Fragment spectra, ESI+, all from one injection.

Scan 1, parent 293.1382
Dominant, >20%: [133.101 [C10H13+], 143.032, 257.116 [C16H17O3+], 265.142 [C15H21O4+], 275.127 [C16H19O4+]]
Intermediate, 5-20%: [128.920, 128.979, 129.036, 147.117 [C11H15+], 159.117 [C12H15+], 192.773, 229.122 [C15H17O2+], 247.132 [C15H19O3+], 262.729]
Assignment: The ion is C16H21O5+. RT 6.0 min.

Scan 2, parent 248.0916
Dominant, >20%: [130.049 [C5H8NO3+], 220.096 [C12H14NO3+]]
Intermediate, 5-20%: [84.044 [C4H6NO+], 102.054 [C4H8NO2+], 128.943, 128.954, 128.968, 129.010, 129.030, 129.060, 143.031, 192.806, 192.833, 192.885]
Assignment: The ion is C13H14NO4+. This ion alone may not settle the call. RT 5.5 min.

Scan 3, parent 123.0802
Dominant, >20%: [81.069 [C6H9+], 95.085 [C7H11+]]
Intermediate, 5-20%: [53.972, 53.980, 53.983, 53.990, 53.998, 54.004, 54.031, 54.054, 67.054 [C5H7+], 79.054 [C6H7+], 95.049 [C6H7O+], 105.069 [C8H9+]]
Assignment: The ion is C8H11O+. RT 5.9 min.

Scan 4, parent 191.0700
Dominant, >20%: [163.075 [C10H11O2+], 176.046 [C10H8O3+•]]
Intermediate, 5-20%: [105.070 [C8H9+], 133.064 [C9H9O+], 148.051 [C9H8O2+•], 160.051 [C10H8O2+•], 161.059 [C10H9O2+]]
Minor, <5%: [135.080 [C9H11O+]]
Assignment: Neutral formula C11H12O4 ([M+H-H2O]+); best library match 3,4-Dimethoxycinnamic acid, SMILES COc1ccc(C=CC(=O)O)cc1OC. A positional isomer or stereoisomer could give the same spectrum. Class: Cinnamic acids and derivatives. RT 6.1 min.

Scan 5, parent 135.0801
Dominant, >20%: [79.054 [C6H7+], 93.069 [C7H9+], 107.049 [C7H7O+], 107.085 [C8H11+], 117.069 [C9H9+]]
Intermediate, 5-20%: [53.963, 53.974, 53.982, 53.990, 53.994, 54.035, 54.047, 55.017 [C3H3O+], 91.054 [C7H7+]]
Assignment: The ion is C9H11O+. RT 6.2 min.

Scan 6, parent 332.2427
Dominant, >20%: [153.127 [C10H17O+], 255.158 [C14H23O4+]]
Intermediate, 5-20%: [135.116 [C10H15+]]
Assignment: The ion is C17H34NO5+. RT 5.9 min.

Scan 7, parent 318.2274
Dominant, >20%: [85.028 [C4H5O2+], 139.111 [C9H15O+], 145.049 [C6H9O4+], 157.122 [C9H17O2+], 241.143 [C13H21O4+], 259.153 [C13H23O5+], 300.126]
Intermediate, 5-20%: [121.101 [C9H13+], 128.936, 128.992, 143.030, 192.790, 217.084, 262.738]
Assignment: acylcarnitine; CAR 9:0;O; C16H31NO5; [M+H]+. The places of the oxygens and of any double bond are not determined. RT 6.5 min.

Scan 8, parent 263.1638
Dominant, >20%: [195.065, 245.153 [C16H21O2+]]
Intermediate, 5-20%: [245.117]
Minor, <5%: [128.945, 143.032, 149.096, 245.084]
Assignment: The ion is C16H23O3+. RT 6.4 min.

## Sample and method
Sample origin: Homo sapiens
Instrument: LTQ Orbitrap
Material: urine
Treatment: bilberry (Vaccinium myrtillus) supplement
Method: positive ionization, DDA, LTQ Orbitrap
Time: 120 min
Title: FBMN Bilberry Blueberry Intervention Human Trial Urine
Keywords: Metabolomics, Clinical trial, Human Urine, High Resolution LC-MS
